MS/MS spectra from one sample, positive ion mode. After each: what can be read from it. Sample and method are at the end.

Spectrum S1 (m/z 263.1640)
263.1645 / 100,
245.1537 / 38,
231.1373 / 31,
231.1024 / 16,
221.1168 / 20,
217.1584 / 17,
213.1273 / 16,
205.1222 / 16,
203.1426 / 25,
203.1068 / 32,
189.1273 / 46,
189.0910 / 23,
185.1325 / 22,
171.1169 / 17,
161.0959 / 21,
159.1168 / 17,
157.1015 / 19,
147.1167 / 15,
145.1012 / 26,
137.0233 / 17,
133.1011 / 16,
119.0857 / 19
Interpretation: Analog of Damsin (C=C1C(=O)OC2C1CCC(C)C1CCC(=O)C12C); mass difference +14.0157, +CH2. (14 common, 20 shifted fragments) That gives C16H22O3 ([M+H]+). The formula is firmer than the structure. Retention time: 8.9 min.
Peak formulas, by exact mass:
m/z 263.1645 precursor
m/z 245.1537 C16H21O2+
m/z 217.1584 C15H21O+
m/z 213.1273 C15H17O+
m/z 205.1222 C13H17O2+
m/z 203.1426 C14H19O+
m/z 203.1068 C13H15O2+
m/z 189.1273 C13H17O+
m/z 189.0910 C12H13O2+
m/z 185.1325 C14H17+
m/z 171.1169 C13H15+
m/z 161.0959 C11H13O+
m/z 159.1168 C12H15+
m/z 147.1167 C11H15+
m/z 119.0857 C9H11+

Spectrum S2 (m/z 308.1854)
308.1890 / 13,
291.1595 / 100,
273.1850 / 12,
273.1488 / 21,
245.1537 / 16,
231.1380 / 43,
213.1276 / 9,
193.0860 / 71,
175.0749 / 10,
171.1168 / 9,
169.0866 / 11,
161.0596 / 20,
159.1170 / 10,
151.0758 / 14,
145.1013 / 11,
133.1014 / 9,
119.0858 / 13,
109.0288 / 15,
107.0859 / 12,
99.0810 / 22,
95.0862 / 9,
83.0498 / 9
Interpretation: C17H26NO4+; most likely C17H22O4 as [M+NH4]+. No structure assigned. Confidence 0.92. Retention time: 8.9 min.
Peak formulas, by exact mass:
m/z 308.1890 precursor
m/z 291.1595 C17H23O4+
m/z 273.1488 C17H21O3+
m/z 245.1537 C16H21O2+
m/z 231.1380 C15H19O2+
m/z 213.1276 C15H17O+
m/z 193.0860 C11H13O3+
m/z 175.0749 C11H11O2+
m/z 171.1168 C13H15+
m/z 169.0866 C9H13O3+
m/z 161.0596 C10H9O2+
m/z 159.1170 C12H15+
m/z 151.0758 C9H11O2+
m/z 119.0858 C9H11+
m/z 109.0288 C6H5O2+
m/z 107.0859 C8H11+
m/z 99.0810 C6H11O+
m/z 95.0862 C7H11+
m/z 83.0498 C5H7O+

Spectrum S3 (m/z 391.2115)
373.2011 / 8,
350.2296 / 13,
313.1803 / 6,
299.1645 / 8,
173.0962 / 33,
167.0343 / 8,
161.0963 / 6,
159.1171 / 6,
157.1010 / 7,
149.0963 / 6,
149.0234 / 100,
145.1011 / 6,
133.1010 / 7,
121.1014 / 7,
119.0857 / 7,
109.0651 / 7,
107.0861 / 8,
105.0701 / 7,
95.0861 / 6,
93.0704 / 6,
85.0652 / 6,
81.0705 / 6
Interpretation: Composition C22H31O6+; not identified further. Confidence 1.00. Retention time: 8.9 min.
Peak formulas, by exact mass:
m/z 373.2011 C22H29O5+
m/z 313.1803 C20H25O3+
m/z 299.1645 C19H23O3+
m/z 173.0962 C12H13O+
m/z 167.0343 C8H7O4+
m/z 161.0963 C11H13O+
m/z 159.1171 C12H15+
m/z 149.0963 C10H13O+
m/z 149.0234 C8H5O3+
m/z 121.1014 C9H13+
m/z 119.0857 C9H11+
m/z 109.0651 C7H9O+
m/z 107.0861 C8H11+
m/z 105.0701 C8H9+
m/z 95.0861 C7H11+
m/z 93.0704 C7H9+
m/z 85.0652 C5H9O+
m/z 81.0705 C6H9+

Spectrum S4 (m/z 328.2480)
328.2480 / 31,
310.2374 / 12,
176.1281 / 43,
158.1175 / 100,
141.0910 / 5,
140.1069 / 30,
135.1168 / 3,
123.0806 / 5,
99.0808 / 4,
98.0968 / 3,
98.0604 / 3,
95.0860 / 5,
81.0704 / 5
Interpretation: Level 3: C18H33NO4 | [M+H]+ | CC(C)CC1NC(=O)CCCCCCCC(C)OC(=O)CC1O or isomer. Retention time: 8.9 min.
Peak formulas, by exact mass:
m/z 328.2480 precursor
m/z 310.2374 C18H32NO3+
m/z 176.1281 C8H18NO3+
m/z 158.1175 C8H16NO2+
m/z 140.1069 C8H14NO+
m/z 135.1168 C10H15+
m/z 123.0806 C8H11O+

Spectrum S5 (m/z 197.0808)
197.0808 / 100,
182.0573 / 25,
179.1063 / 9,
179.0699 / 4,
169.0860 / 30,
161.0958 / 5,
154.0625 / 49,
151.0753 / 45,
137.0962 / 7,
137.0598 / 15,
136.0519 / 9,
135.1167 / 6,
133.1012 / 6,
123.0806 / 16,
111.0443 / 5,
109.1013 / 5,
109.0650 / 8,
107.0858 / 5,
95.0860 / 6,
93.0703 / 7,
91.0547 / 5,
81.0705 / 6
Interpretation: Composition C10H13O4+; not identified further. Confidence 1.00. Retention time: 8.9 min.
Peak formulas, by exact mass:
m/z 197.0808 precursor
m/z 182.0573 C9H10O4+•
m/z 179.0699 C10H11O3+
m/z 169.0860 C9H13O3+
m/z 154.0625 C8H10O3+•
m/z 151.0753 C9H11O2+
m/z 137.0598 C8H9O2+
m/z 136.0519 C8H8O2+•
m/z 123.0806 C8H11O+
m/z 111.0443 C6H7O2+
m/z 109.1013 C8H13+
m/z 109.0650 C7H9O+
m/z 107.0858 C8H11+
m/z 95.0860 C7H11+
m/z 93.0703 C7H9+
m/z 91.0547 C7H7+
m/z 81.0705 C6H9+

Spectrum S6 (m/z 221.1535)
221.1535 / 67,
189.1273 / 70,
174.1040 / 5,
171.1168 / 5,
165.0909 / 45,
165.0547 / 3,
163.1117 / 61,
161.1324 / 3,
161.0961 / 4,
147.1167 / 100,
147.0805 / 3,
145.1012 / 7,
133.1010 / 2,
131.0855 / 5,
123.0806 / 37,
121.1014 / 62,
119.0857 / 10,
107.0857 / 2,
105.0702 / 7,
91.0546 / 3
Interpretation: Composition C14H21O2+; not identified further. Confidence 1.00. Retention time: 8.9 min.
Peak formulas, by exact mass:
m/z 221.1535 precursor
m/z 189.1273 C13H17O+
m/z 171.1168 C13H15+
m/z 165.0909 C10H13O2+
m/z 163.1117 C11H15O+
m/z 147.1167 C11H15+
m/z 131.0855 C10H11+
m/z 123.0806 C8H11O+
m/z 121.1014 C9H13+
m/z 119.0857 C9H11+
m/z 105.0702 C8H9+

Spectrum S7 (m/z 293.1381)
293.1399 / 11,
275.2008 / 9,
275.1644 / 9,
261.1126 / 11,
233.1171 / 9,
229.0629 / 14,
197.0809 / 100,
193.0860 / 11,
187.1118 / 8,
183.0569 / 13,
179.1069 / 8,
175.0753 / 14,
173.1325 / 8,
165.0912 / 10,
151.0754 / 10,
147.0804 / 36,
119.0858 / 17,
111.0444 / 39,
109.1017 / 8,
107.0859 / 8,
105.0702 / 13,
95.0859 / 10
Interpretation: Composition C16H21O5+; not identified further. Confidence 0.99. Retention time: 8.9 min.
Peak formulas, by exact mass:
m/z 293.1399 precursor
m/z 261.1126 C15H17O4+
m/z 233.1171 C14H17O3+
m/z 197.0809 C10H13O4+
m/z 193.0860 C11H13O3+
m/z 187.1118 C13H15O+
m/z 179.1069 C11H15O2+
m/z 175.0753 C11H11O2+
m/z 173.1325 C13H17+
m/z 165.0912 C10H13O2+
m/z 151.0754 C9H11O2+
m/z 147.0804 C10H11O+
m/z 119.0858 C9H11+
m/z 111.0444 C6H7O2+
m/z 109.1017 C8H13+
m/z 107.0859 C8H11+
m/z 105.0702 C8H9+
m/z 95.0859 C7H11+

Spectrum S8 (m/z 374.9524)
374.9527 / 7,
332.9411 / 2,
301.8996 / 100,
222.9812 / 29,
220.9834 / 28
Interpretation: Unassigned. Retention time: 9.0 min.

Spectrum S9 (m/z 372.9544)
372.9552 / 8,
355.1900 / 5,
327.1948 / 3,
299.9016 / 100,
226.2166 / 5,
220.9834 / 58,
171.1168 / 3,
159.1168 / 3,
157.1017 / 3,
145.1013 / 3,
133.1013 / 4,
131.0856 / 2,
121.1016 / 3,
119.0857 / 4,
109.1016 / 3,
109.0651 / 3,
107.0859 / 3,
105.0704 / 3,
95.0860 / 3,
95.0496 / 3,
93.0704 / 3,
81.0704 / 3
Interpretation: C13H15Br2N2O+; most likely C13H14Br2N2O as [M+H]+. No structure assigned. Likely class: Indoles and derivatives. Confidence 0.98. Retention time: 9.0 min.
Peak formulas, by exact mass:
m/z 372.9552 precursor
m/z 299.9016 C10H8Br2N+
m/z 220.9834 C10H8BrN+•
m/z 119.0857 C9H11+

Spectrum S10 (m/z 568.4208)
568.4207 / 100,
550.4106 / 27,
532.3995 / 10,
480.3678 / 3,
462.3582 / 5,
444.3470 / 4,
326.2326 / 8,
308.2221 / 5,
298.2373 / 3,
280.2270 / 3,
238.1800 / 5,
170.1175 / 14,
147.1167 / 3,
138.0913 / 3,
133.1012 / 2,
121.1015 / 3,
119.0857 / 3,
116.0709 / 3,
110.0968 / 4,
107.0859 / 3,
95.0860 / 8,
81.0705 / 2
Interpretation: Composition C32H58NO7+; not identified further. Confidence 0.99. Retention time: 9.0 min.
Peak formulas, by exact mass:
m/z 568.4207 precursor
m/z 550.4106 C32H56NO6+
m/z 532.3995 C32H54NO5+
m/z 480.3678 C28H50NO5+
m/z 462.3582 C28H48NO4+
m/z 326.2326 C18H32NO4+
m/z 308.2221 C18H30NO3+
m/z 298.2373 C17H32NO3+
m/z 280.2270 C17H30NO2+
m/z 238.1800 C14H24NO2+
m/z 170.1175 C9H16NO2+
m/z 147.1167 C11H15+
m/z 138.0913 C8H12NO+
m/z 121.1015 C9H13+
m/z 119.0857 C9H11+
m/z 116.0709 C5H10NO2+
m/z 110.0968 C7H12N+
m/z 107.0859 C8H11+
m/z 95.0860 C7H11+
m/z 81.0705 C6H9+

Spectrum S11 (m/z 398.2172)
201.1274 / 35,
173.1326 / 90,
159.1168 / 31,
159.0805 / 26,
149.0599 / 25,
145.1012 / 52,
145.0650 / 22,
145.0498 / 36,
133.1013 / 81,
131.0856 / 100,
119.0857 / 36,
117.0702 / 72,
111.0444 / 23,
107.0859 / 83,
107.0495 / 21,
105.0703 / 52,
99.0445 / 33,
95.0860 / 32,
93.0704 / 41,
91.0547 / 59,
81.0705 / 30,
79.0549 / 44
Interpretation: C20H32NO7+; most likely C20H28O7 as [M+NH4]+. No structure assigned. Confidence 0.97. Retention time: 9.0 min.
Peak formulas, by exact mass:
m/z 201.1274 C14H17O+
m/z 173.1326 C13H17+
m/z 159.1168 C12H15+
m/z 159.0805 C11H11O+
m/z 149.0599 C9H9O2+
m/z 145.0650 C10H9O+
m/z 145.0498 C6H9O4+
m/z 131.0856 C10H11+
m/z 119.0857 C9H11+
m/z 117.0702 C9H9+
m/z 111.0444 C6H7O2+
m/z 107.0859 C8H11+
m/z 107.0495 C7H7O+
m/z 105.0703 C8H9+
m/z 99.0445 C5H7O2+
m/z 95.0860 C7H11+
m/z 93.0704 C7H9+
m/z 91.0547 C7H7+
m/z 81.0705 C6H9+
m/z 79.0549 C6H7+

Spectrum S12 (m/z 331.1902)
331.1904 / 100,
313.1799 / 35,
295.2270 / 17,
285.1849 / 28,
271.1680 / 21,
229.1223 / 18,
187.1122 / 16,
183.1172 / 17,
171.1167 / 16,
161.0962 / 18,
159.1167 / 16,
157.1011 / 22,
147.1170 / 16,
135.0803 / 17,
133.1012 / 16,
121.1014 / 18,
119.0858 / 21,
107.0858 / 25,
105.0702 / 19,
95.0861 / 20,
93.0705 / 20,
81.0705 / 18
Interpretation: Composition C20H27O4+; not identified further. Confidence 1.00. Retention time: 9.0 min.
Peak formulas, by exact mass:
m/z 331.1904 precursor
m/z 313.1799 C20H25O3+
m/z 285.1849 C19H25O2+
m/z 229.1223 C15H17O2+
m/z 187.1122 C13H15O+
m/z 183.1172 C14H15+
m/z 171.1167 C13H15+
m/z 161.0962 C11H13O+
m/z 159.1167 C12H15+
m/z 147.1170 C11H15+
m/z 135.0803 C9H11O+
m/z 121.1014 C9H13+
m/z 119.0858 C9H11+
m/z 107.0858 C8H11+
m/z 105.0702 C8H9+
m/z 95.0861 C7H11+
m/z 93.0705 C7H9+
m/z 81.0705 C6H9+

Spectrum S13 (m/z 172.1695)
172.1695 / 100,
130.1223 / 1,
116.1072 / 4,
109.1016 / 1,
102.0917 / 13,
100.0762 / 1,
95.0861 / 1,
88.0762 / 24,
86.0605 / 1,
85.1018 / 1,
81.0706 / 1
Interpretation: C10H22NO+; most likely C10H21NO as [M+H]+. No structure assigned. Confidence 1.00. Retention time: 9.0 min.
Candidates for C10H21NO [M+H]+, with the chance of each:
Decanamide, CCCCCCCCCC(N)=O: 0.20
not listed: 0.80
Peak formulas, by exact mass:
m/z 172.1695 precursor
m/z 116.1072 C6H14NO+
m/z 102.0917 C5H12NO+
m/z 100.0762 C5H10NO+
m/z 88.0762 C4H10NO+

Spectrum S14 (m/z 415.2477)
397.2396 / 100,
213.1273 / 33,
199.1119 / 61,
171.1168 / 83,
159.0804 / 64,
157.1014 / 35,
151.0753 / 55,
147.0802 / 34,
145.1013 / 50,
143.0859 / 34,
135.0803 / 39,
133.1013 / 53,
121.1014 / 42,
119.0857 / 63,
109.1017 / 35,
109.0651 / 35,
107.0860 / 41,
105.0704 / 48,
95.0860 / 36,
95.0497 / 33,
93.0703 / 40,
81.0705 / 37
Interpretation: C25H35O5+; most likely C25H34O5 as [M+H]+. No structure assigned. Confidence 0.82. Retention time: 9.0 min.
Peak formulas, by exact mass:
m/z 397.2396 C25H33O4+
m/z 213.1273 C15H17O+
m/z 199.1119 C14H15O+
m/z 171.1168 C13H15+
m/z 159.0804 C11H11O+
m/z 151.0753 C9H11O2+
m/z 147.0802 C10H11O+
m/z 143.0859 C11H11+
m/z 135.0803 C9H11O+
m/z 121.1014 C9H13+
m/z 119.0857 C9H11+
m/z 109.1017 C8H13+
m/z 109.0651 C7H9O+
m/z 107.0860 C8H11+
m/z 105.0704 C8H9+
m/z 95.0860 C7H11+
m/z 95.0497 C6H7O+
m/z 93.0703 C7H9+
m/z 81.0705 C6H9+

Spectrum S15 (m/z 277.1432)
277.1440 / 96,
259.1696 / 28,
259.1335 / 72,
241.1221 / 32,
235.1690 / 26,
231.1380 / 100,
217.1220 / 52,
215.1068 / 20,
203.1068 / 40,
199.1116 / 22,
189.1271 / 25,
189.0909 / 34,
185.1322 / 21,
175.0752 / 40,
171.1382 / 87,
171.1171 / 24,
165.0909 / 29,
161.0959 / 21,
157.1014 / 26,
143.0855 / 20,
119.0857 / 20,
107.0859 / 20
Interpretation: Composition C16H21O4+; not identified further. Confidence 1.00. Retention time: 9.1 min.
Peak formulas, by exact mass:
m/z 277.1440 precursor
m/z 259.1335 C16H19O3+
m/z 241.1221 C16H17O2+
m/z 231.1380 C15H19O2+
m/z 217.1220 C14H17O2+
m/z 215.1068 C14H15O2+
m/z 203.1068 C13H15O2+
m/z 199.1116 C14H15O+
m/z 189.1271 C13H17O+
m/z 189.0909 C12H13O2+
m/z 185.1322 C14H17+
m/z 175.0752 C11H11O2+
m/z 171.1171 C13H15+
m/z 165.0909 C10H13O2+
m/z 161.0959 C11H13O+
m/z 143.0855 C11H11+
m/z 119.0857 C9H11+
m/z 107.0859 C8H11+

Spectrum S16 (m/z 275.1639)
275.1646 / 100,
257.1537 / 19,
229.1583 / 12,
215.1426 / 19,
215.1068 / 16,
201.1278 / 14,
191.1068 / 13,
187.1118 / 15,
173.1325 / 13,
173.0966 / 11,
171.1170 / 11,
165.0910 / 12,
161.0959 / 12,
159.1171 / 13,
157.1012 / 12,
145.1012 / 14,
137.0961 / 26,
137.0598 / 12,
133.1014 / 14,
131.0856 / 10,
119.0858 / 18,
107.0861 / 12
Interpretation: Composition C17H23O3+; not identified further. Confidence 1.00. Retention time: 9.1 min.
Peak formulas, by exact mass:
m/z 275.1646 precursor
m/z 257.1537 C17H21O2+
m/z 229.1583 C16H21O+
m/z 215.1426 C15H19O+
m/z 215.1068 C14H15O2+
m/z 201.1278 C14H17O+
m/z 191.1068 C12H15O2+
m/z 187.1118 C13H15O+
m/z 173.1325 C13H17+
m/z 173.0966 C12H13O+
m/z 171.1170 C13H15+
m/z 165.0910 C10H13O2+
m/z 161.0959 C11H13O+
m/z 159.1171 C12H15+
m/z 137.0961 C9H13O+
m/z 137.0598 C8H9O2+
m/z 131.0856 C10H11+
m/z 119.0858 C9H11+
m/z 107.0861 C8H11+

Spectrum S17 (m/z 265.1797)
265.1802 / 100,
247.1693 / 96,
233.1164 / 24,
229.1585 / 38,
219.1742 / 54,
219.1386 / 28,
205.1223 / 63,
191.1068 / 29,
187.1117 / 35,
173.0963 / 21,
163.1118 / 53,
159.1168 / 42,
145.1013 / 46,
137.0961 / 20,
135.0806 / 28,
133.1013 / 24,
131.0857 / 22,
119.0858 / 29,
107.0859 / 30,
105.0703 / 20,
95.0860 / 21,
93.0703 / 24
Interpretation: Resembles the [M+H]+ spectrum of Damsin (C=C1C(=O)OC2C1CCC(C)C1CCC(=O)C12C, m/z 249.1485); the precursor differs by +CH4. (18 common, 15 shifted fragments) Likely C16H24O3, observed as [M+H]+. The link is tentative. Retention time: 9.1 min.
Peak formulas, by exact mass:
m/z 265.1802 precursor
m/z 247.1693 C16H23O2+
m/z 229.1585 C16H21O+
m/z 219.1742 C15H23O+
m/z 205.1223 C13H17O2+
m/z 191.1068 C12H15O2+
m/z 187.1117 C13H15O+
m/z 163.1118 C11H15O+
m/z 159.1168 C12H15+
m/z 137.0961 C9H13O+
m/z 135.0806 C9H11O+
m/z 131.0857 C10H11+
m/z 119.0858 C9H11+
m/z 107.0859 C8H11+
m/z 105.0703 C8H9+
m/z 95.0860 C7H11+
m/z 93.0703 C7H9+

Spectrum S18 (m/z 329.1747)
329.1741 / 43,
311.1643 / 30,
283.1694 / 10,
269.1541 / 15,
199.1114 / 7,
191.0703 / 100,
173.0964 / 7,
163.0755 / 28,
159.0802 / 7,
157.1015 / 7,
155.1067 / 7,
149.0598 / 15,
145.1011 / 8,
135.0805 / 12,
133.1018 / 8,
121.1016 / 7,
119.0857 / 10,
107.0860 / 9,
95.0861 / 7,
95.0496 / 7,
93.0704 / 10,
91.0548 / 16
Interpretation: Composition C20H25O4+; not identified further. Confidence 1.00. Retention time: 9.1 min.
Peak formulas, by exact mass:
m/z 329.1741 precursor
m/z 311.1643 C20H23O3+
m/z 283.1694 C19H23O2+
m/z 269.1541 C18H21O2+
m/z 199.1114 C14H15O+
m/z 191.0703 C11H11O3+
m/z 173.0964 C12H13O+
m/z 163.0755 C10H11O2+
m/z 159.0802 C11H11O+
m/z 155.1067 C9H15O2+
m/z 149.0598 C9H9O2+
m/z 135.0805 C9H11O+
m/z 121.1016 C9H13+
m/z 119.0857 C9H11+
m/z 107.0860 C8H11+
m/z 95.0861 C7H11+
m/z 95.0496 C6H7O+
m/z 93.0704 C7H9+
m/z 91.0548 C7H7+

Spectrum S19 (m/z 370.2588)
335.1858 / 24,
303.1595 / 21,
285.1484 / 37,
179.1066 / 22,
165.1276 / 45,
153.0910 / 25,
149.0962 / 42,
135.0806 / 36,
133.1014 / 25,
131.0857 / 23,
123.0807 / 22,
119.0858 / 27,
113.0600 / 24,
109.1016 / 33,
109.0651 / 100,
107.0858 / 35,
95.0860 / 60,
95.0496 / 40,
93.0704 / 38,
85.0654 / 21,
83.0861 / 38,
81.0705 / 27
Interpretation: C20H36NO5+; most likely C20H32O5 as [M+NH4]+. No structure assigned. Confidence 0.92. Retention time: 9.1 min.
Peak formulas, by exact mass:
m/z 179.1066 C11H15O2+
m/z 165.1276 C11H17O+
m/z 153.0910 C9H13O2+
m/z 149.0962 C10H13O+
m/z 135.0806 C9H11O+
m/z 131.0857 C10H11+
m/z 123.0807 C8H11O+
m/z 119.0858 C9H11+
m/z 113.0600 C6H9O2+
m/z 109.1016 C8H13+
m/z 109.0651 C7H9O+
m/z 107.0858 C8H11+
m/z 95.0860 C7H11+
m/z 95.0496 C6H7O+
m/z 93.0704 C7H9+
m/z 85.0654 C5H9O+
m/z 83.0861 C6H11+
m/z 81.0705 C6H9+

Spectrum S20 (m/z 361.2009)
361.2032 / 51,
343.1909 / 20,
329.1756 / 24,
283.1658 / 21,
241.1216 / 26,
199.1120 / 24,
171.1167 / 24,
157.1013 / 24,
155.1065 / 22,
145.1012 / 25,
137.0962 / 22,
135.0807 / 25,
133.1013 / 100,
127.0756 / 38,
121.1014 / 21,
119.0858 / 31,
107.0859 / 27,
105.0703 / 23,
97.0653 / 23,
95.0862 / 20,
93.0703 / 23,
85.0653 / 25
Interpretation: Composition C21H29O5+; not identified further. Confidence 1.00. Retention time: 9.1 min.
Peak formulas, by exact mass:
m/z 361.2032 precursor
m/z 343.1909 C21H27O4+
m/z 329.1756 C20H25O4+
m/z 199.1120 C14H15O+
m/z 171.1167 C13H15+
m/z 155.1065 C9H15O2+
m/z 137.0962 C9H13O+
m/z 135.0807 C9H11O+
m/z 127.0756 C7H11O2+
m/z 121.1014 C9H13+
m/z 119.0858 C9H11+
m/z 107.0859 C8H11+
m/z 105.0703 C8H9+
m/z 97.0653 C6H9O+
m/z 95.0862 C7H11+
m/z 93.0703 C7H9+
m/z 85.0653 C5H9O+

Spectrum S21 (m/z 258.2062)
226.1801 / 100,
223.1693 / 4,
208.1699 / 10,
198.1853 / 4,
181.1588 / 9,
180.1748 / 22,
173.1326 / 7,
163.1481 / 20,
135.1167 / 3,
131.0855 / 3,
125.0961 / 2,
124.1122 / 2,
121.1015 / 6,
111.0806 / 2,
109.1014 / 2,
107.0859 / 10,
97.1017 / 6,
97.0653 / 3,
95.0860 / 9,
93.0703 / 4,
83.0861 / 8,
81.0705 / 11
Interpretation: Composition C14H28NO3+; not identified further. Likely class: Fatty Acyls. Confidence 1.00. Retention time: 9.1 min.
Peak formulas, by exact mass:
m/z 226.1801 C13H24NO2+
m/z 223.1693 C14H23O2+
m/z 208.1699 C13H22NO+
m/z 198.1853 C12H24NO+
m/z 181.1588 C12H21O+
m/z 180.1748 C12H22N+
m/z 173.1326 C13H17+
m/z 163.1481 C12H19+
m/z 121.1015 C9H13+
m/z 107.0859 C8H11+
m/z 97.1017 C7H13+
m/z 95.0860 C7H11+
m/z 93.0703 C7H9+
m/z 83.0861 C6H11+
m/z 81.0705 C6H9+

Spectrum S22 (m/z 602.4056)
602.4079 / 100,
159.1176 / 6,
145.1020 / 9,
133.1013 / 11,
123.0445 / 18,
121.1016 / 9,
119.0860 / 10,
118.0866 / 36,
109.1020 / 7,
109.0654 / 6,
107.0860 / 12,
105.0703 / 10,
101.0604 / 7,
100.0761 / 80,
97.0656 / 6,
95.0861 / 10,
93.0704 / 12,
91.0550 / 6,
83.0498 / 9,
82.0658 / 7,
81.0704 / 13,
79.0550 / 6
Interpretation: Ion formula probably C35H56NO7+. Confidence 0.79. Retention time: 9.2 min.
Peak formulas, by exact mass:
m/z 602.4079 precursor
m/z 159.1176 C12H15+
m/z 123.0445 C7H7O2+
m/z 121.1016 C9H13+
m/z 119.0860 C9H11+
m/z 118.0866 C5H12NO2+
m/z 109.1020 C8H13+
m/z 109.0654 C7H9O+
m/z 107.0860 C8H11+
m/z 105.0703 C8H9+
m/z 101.0604 C5H9O2+
m/z 100.0761 C5H10NO+
m/z 97.0656 C6H9O+
m/z 95.0861 C7H11+
m/z 93.0704 C7H9+
m/z 91.0550 C7H7+
m/z 83.0498 C5H7O+
m/z 82.0658 C5H8N+
m/z 81.0704 C6H9+
m/z 79.0550 C6H7+

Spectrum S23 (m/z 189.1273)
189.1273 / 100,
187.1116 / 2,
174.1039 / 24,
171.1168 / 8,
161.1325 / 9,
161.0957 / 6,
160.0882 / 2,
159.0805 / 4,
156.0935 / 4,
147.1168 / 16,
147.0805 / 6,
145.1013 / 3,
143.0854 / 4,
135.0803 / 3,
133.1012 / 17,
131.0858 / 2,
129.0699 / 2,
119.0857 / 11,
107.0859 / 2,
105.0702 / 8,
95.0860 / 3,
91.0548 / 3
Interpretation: Composition C13H17O+; not identified further. Confidence 1.00. Retention time: 9.2 min.
Peak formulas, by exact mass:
m/z 189.1273 precursor
m/z 174.1039 C12H14O+•
m/z 171.1168 C13H15+
m/z 161.1325 C12H17+
m/z 161.0957 C11H13O+
m/z 159.0805 C11H11O+
m/z 156.0935 C12H12+•
m/z 147.1168 C11H15+
m/z 147.0805 C10H11O+
m/z 143.0854 C11H11+
m/z 135.0803 C9H11O+
m/z 131.0858 C10H11+
m/z 129.0699 C10H9+
m/z 119.0857 C9H11+
m/z 107.0859 C8H11+
m/z 105.0702 C8H9+
m/z 95.0860 C7H11+
m/z 91.0548 C7H7+

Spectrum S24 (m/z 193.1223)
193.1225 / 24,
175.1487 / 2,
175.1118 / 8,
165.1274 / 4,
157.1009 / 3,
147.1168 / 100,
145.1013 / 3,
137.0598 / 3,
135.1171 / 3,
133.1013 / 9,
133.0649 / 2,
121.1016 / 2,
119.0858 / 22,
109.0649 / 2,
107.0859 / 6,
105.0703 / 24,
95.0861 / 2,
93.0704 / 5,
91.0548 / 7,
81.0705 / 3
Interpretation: Composition C12H17O2+; not identified further. Confidence 1.00. Retention time: 9.2 min.
Peak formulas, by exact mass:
m/z 193.1225 precursor
m/z 175.1118 C12H15O+
m/z 165.1274 C11H17O+
m/z 147.1168 C11H15+
m/z 119.0858 C9H11+
m/z 107.0859 C8H11+
m/z 105.0703 C8H9+
m/z 93.0704 C7H9+
m/z 91.0548 C7H7+

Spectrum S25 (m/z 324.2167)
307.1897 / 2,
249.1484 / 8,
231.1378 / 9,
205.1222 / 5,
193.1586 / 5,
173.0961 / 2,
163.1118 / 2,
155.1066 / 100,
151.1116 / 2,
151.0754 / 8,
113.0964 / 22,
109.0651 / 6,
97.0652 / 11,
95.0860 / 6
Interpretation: Composition C18H30NO4+; not identified further. Confidence 1.00. Retention time: 9.2 min.
Peak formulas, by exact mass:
m/z 249.1484 C15H21O3+
m/z 231.1378 C15H19O2+
m/z 205.1222 C13H17O2+
m/z 193.1586 C13H21O+
m/z 155.1066 C9H15O2+
m/z 151.0754 C9H11O2+
m/z 113.0964 C7H13O+
m/z 109.0651 C7H9O+
m/z 97.0652 C6H9O+
m/z 95.0860 C7H11+

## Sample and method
Source given for the study: environmental samples
Acquired on: Q Exactive
Preparation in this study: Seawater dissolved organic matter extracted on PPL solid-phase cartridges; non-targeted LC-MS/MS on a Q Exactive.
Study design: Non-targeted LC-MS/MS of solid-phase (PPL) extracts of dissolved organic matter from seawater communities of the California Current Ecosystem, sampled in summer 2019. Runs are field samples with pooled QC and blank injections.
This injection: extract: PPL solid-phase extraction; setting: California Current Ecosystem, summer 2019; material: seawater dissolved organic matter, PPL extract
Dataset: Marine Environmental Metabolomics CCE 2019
